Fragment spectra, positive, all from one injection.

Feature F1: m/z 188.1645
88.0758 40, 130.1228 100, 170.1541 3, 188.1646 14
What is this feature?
C10H22NO2+; most likely C10H21NO2 as [M+H]+. No structure assigned. Estimated probability 0.97. Elutes at 1.3 min.
Peak assignments: m/z 188.1646 C10H22NO2+ precursor; m/z 130.1228 C7H16NO+; m/z 88.0758 C4H10NO+

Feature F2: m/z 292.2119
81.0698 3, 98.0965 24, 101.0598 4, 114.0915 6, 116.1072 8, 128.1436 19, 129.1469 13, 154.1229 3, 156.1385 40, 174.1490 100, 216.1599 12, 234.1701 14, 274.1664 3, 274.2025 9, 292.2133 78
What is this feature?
Ion formula C14H30NO5+; adduct and structure open. Estimated probability 0.94. Elutes at 1.3 min.
Peak assignments: m/z 292.2133 C14H30NO5+ precursor; m/z 274.2025 C14H28NO4+; m/z 234.1701 C11H24NO4+; m/z 216.1599 C11H22NO3+; m/z 174.1490 C9H20NO2+; m/z 156.1385 C9H18NO+; m/z 128.1436 C8H18N+; m/z 116.1072 C6H14NO+; m/z 114.0915 C6H12NO+; m/z 101.0598 C5H9O2+; m/z 98.0965 C6H12N+

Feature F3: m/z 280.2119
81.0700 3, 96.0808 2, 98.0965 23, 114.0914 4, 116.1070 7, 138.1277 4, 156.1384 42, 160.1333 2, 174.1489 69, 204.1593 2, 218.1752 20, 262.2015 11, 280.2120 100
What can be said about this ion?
C13H30NO5+; most likely C13H29NO5 as [M+H]+. No structure assigned. Estimated probability 0.99. Elutes at 1.3 min.
Peak assignments: m/z 280.2120 C13H30NO5+ precursor; m/z 262.2015 C13H28NO4+; m/z 218.1752 C11H24NO3+; m/z 174.1489 C9H20NO2+; m/z 138.1277 C9H16N+; m/z 116.1070 C6H14NO+; m/z 114.0914 C6H12NO+; m/z 98.0965 C6H12N+; m/z 81.0700 C6H9+

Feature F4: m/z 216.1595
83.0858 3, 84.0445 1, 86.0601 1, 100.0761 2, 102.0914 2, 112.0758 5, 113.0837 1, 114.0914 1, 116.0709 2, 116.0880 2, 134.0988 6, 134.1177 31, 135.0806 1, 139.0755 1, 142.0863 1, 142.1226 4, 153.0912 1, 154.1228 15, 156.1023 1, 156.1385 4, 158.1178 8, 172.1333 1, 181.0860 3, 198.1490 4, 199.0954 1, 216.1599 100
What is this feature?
Ion formula C11H22NO3+; adduct and structure open. Estimated probability 0.99. Elutes at 1.3 min.
Peak assignments: m/z 216.1599 C11H22NO3+ precursor; m/z 198.1490 C11H20NO2+; m/z 158.1178 C8H16NO2+; m/z 156.1385 C9H18NO+; m/z 154.1228 C9H16NO+; m/z 142.1226 C8H16NO+; m/z 142.0863 C7H12NO2+; m/z 134.1177 C6H16NO2+; m/z 116.0709 C5H10NO2+; m/z 114.0914 C6H12NO+; m/z 112.0758 C6H10NO+; m/z 102.0914 C5H12NO+; m/z 100.0761 C5H10NO+; m/z 83.0858 C6H11+

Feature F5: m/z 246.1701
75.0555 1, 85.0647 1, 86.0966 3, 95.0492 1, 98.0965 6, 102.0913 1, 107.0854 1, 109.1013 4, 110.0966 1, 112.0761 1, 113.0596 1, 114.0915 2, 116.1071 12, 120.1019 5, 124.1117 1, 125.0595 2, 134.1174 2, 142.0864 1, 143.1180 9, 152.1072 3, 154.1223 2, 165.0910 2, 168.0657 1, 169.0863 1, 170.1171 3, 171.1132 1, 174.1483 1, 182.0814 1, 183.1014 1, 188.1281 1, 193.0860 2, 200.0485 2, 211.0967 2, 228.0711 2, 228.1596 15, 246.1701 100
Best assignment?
Ion formula C12H24NO4+; adduct and structure open. Estimated probability 0.99. Elutes at 1.3 min.
Peak assignments: m/z 246.1701 C12H24NO4+ precursor; m/z 228.1596 C12H22NO3+; m/z 188.1281 C9H18NO3+; m/z 183.1014 C10H15O3+; m/z 174.1483 C9H20NO2+; m/z 170.1171 C9H16NO2+; m/z 169.0863 C9H13O3+; m/z 165.0910 C10H13O2+; m/z 154.1223 C9H16NO+; m/z 152.1072 C9H14NO+; m/z 142.0864 C7H12NO2+; m/z 134.1174 C6H16NO2+; m/z 125.0595 C7H9O2+; m/z 124.1117 C8H14N+; m/z 120.1019 C5H14NO2+; m/z 116.1071 C6H14NO+; m/z 114.0915 C6H12NO+; m/z 113.0596 C6H9O2+; m/z 112.0761 C6H10NO+; m/z 110.0966 C7H12N+; m/z 109.1013 C8H13+; m/z 107.0854 C8H11+; m/z 102.0913 C5H12NO+; m/z 98.0965 C6H12N+; m/z 95.0492 C6H7O+; m/z 86.0966 C5H12N+; m/z 85.0647 C5H9O+

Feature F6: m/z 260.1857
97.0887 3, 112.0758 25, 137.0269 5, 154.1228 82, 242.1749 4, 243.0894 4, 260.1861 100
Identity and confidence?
Ion formula C13H26NO4+; adduct and structure open. Estimated probability 0.91. Elutes at 1.3 min.
Peak assignments: m/z 260.1861 C13H26NO4+ precursor; m/z 242.1749 C13H24NO3+; m/z 154.1228 C9H16NO+; m/z 112.0758 C6H10NO+

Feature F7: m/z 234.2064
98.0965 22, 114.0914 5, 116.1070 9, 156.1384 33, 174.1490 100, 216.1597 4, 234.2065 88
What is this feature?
Ion formula C12H28NO3+; adduct and structure open. Class: Organooxygen compounds. Estimated probability 1.00. Elutes at 1.3 min.
Peak assignments: m/z 234.2065 C12H28NO3+ precursor; m/z 174.1490 C9H20NO2+; m/z 156.1384 C9H18NO+; m/z 116.1070 C6H14NO+; m/z 114.0914 C6H12NO+; m/z 98.0965 C6H12N+

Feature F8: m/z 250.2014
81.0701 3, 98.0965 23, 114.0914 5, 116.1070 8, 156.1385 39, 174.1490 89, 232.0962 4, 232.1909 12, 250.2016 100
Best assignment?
Ion formula C12H28NO4+; adduct and structure open. Class: Organooxygen compounds. Estimated probability 1.00. Elutes at 1.3 min.
Peak assignments: m/z 250.2016 C12H28NO4+ precursor; m/z 232.1909 C12H26NO3+; m/z 174.1490 C9H20NO2+; m/z 156.1385 C9H18NO+; m/z 116.1070 C6H14NO+; m/z 114.0914 C6H12NO+; m/z 98.0965 C6H12N+

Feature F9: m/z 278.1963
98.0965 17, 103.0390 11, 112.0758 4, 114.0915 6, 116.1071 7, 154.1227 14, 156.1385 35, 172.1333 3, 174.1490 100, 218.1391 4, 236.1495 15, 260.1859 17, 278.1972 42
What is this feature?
C13H28NO5+; most likely C13H27NO5 as [M+H]+. No structure assigned. Class: Carboxylic acids and derivatives. Estimated probability 0.90. Elutes at 1.3 min.
Peak assignments: m/z 278.1972 C13H28NO5+ precursor; m/z 260.1859 C13H26NO4+; m/z 236.1495 C10H22NO5+; m/z 218.1391 C10H20NO4+; m/z 174.1490 C9H20NO2+; m/z 156.1385 C9H18NO+; m/z 116.1071 C6H14NO+; m/z 114.0915 C6H12NO+; m/z 103.0390 C4H7O3+; m/z 98.0965 C6H12N+

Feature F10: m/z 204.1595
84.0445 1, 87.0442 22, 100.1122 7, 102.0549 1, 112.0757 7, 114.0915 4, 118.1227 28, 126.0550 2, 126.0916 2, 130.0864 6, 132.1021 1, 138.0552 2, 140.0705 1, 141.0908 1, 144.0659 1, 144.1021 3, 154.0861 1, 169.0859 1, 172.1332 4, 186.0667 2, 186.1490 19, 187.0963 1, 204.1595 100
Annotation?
Ion formula C10H22NO3+; adduct and structure open. Estimated probability 1.00. Elutes at 1.4 min.
Peak assignments: m/z 204.1595 C10H22NO3+ precursor; m/z 186.1490 C10H20NO2+; m/z 172.1332 C9H18NO2+; m/z 144.1021 C7H14NO2+; m/z 141.0908 C8H13O2+; m/z 132.1021 C6H14NO2+; m/z 130.0864 C6H12NO2+; m/z 126.0916 C7H12NO+; m/z 118.1227 C6H16NO+; m/z 114.0915 C6H12NO+; m/z 112.0757 C6H10NO+; m/z 100.1122 C6H14N+; m/z 87.0442 C4H7O2+

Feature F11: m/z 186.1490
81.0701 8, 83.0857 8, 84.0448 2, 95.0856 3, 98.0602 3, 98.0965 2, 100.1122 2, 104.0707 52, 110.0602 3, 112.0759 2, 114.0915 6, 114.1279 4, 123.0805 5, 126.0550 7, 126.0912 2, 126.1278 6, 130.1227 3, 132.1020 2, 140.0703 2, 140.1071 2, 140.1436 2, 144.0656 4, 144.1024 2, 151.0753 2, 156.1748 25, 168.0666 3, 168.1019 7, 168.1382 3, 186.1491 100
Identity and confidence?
C10H20NO2+; most likely C10H19NO2 as [M+H]+. No structure assigned. Estimated probability 0.92. Elutes at 1.4 min.
Peak assignments: m/z 186.1491 C10H20NO2+ precursor; m/z 168.1382 C10H18NO+; m/z 144.1024 C7H14NO2+; m/z 140.1071 C8H14NO+; m/z 130.1227 C7H16NO+; m/z 126.1278 C8H16N+; m/z 123.0805 C8H11O+; m/z 114.1279 C7H16N+; m/z 114.0915 C6H12NO+; m/z 104.0707 C4H10NO2+; m/z 100.1122 C6H14N+; m/z 98.0602 C5H8NO+; m/z 95.0856 C7H11+; m/z 83.0857 C6H11+; m/z 81.0701 C6H9+

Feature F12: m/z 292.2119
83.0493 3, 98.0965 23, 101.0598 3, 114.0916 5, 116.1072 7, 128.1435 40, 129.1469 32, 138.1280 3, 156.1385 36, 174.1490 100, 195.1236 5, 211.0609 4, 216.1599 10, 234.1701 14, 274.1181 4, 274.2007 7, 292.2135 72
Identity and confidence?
Ion formula C14H30NO5+; adduct and structure open. Estimated probability 0.94. Elutes at 1.4 min.
Peak assignments: m/z 292.2135 C14H30NO5+ precursor; m/z 274.2007 C14H28NO4+; m/z 234.1701 C11H24NO4+; m/z 216.1599 C11H22NO3+; m/z 195.1236 C8H19O5+; m/z 174.1490 C9H20NO2+; m/z 156.1385 C9H18NO+; m/z 128.1435 C8H18N+; m/z 116.1072 C6H14NO+; m/z 114.0916 C6H12NO+; m/z 98.0965 C6H12N+

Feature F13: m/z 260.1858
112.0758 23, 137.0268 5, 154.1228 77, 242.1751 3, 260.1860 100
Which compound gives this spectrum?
Ion formula C13H26NO4+; adduct and structure open. Estimated probability 0.98. Elutes at 1.4 min.
Peak assignments: m/z 260.1860 C13H26NO4+ precursor; m/z 242.1751 C13H24NO3+; m/z 154.1228 C9H16NO+; m/z 112.0758 C6H10NO+

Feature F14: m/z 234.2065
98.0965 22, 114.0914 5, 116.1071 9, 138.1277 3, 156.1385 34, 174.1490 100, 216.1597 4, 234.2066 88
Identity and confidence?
Ion formula C12H28NO3+; adduct and structure open. Class: Organooxygen compounds. Estimated probability 1.00. Elutes at 1.4 min.
Peak assignments: m/z 234.2066 C12H28NO3+ precursor; m/z 174.1490 C9H20NO2+; m/z 156.1385 C9H18NO+; m/z 116.1071 C6H14NO+; m/z 114.0914 C6H12NO+; m/z 98.0965 C6H12N+

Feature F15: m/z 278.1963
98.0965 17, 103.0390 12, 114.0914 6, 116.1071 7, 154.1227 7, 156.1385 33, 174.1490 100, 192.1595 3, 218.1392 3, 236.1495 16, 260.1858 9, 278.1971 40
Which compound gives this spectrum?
Ion formula C13H28NO5+; adduct and structure open. Class: Carboxylic acids and derivatives. Estimated probability 0.97. Elutes at 1.4 min.
Peak assignments: m/z 278.1971 C13H28NO5+ precursor; m/z 260.1858 C13H26NO4+; m/z 236.1495 C10H22NO5+; m/z 174.1490 C9H20NO2+; m/z 156.1385 C9H18NO+; m/z 116.1071 C6H14NO+; m/z 114.0914 C6H12NO+; m/z 103.0390 C4H7O3+; m/z 98.0965 C6H12N+

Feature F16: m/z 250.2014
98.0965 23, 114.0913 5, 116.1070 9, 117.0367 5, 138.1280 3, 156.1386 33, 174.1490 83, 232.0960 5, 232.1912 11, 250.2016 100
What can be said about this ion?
Ion formula C12H28NO4+; adduct and structure open. Class: Organooxygen compounds. Estimated probability 1.00. Elutes at 1.5 min.
Peak assignments: m/z 250.2016 C12H28NO4+ precursor; m/z 232.1912 C12H26NO3+; m/z 174.1490 C9H20NO2+; m/z 156.1386 C9H18NO+; m/z 116.1070 C6H14NO+; m/z 114.0913 C6H12NO+; m/z 98.0965 C6H12N+

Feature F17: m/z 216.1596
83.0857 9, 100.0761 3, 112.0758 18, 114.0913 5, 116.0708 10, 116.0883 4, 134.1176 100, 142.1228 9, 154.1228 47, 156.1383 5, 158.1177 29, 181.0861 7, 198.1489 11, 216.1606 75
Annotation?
Ion formula C11H22NO3+; adduct and structure open. Estimated probability 0.99. Elutes at 1.5 min.
Peak assignments: m/z 216.1606 C11H22NO3+ precursor; m/z 198.1489 C11H20NO2+; m/z 158.1177 C8H16NO2+; m/z 156.1383 C9H18NO+; m/z 154.1228 C9H16NO+; m/z 142.1228 C8H16NO+; m/z 134.1176 C6H16NO2+; m/z 116.0708 C5H10NO2+; m/z 114.0913 C6H12NO+; m/z 112.0758 C6H10NO+; m/z 83.0857 C6H11+

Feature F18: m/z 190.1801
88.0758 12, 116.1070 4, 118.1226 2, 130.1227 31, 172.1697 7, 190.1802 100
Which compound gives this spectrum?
C10H24NO2+; most likely C10H23NO2 as [M+H]+. No structure assigned. Estimated probability 0.88. Elutes at 1.5 min.
Peak assignments: m/z 190.1802 C10H24NO2+ precursor; m/z 172.1697 C10H22NO+; m/z 130.1227 C7H16NO+; m/z 118.1226 C6H16NO+; m/z 116.1070 C6H14NO+; m/z 88.0758 C4H10NO+

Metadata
Source given for the study: environmental samples
MS platform: Q Exactive
Preparation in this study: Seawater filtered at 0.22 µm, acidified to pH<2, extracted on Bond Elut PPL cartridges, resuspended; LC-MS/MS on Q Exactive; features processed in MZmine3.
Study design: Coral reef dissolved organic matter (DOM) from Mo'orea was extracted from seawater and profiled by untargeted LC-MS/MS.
Material: seawater DOM (PPL extract)
Setting: coral reef, Mo'orea
Method: Q Exactive LC-MS/MS, PPL extract
Dataset: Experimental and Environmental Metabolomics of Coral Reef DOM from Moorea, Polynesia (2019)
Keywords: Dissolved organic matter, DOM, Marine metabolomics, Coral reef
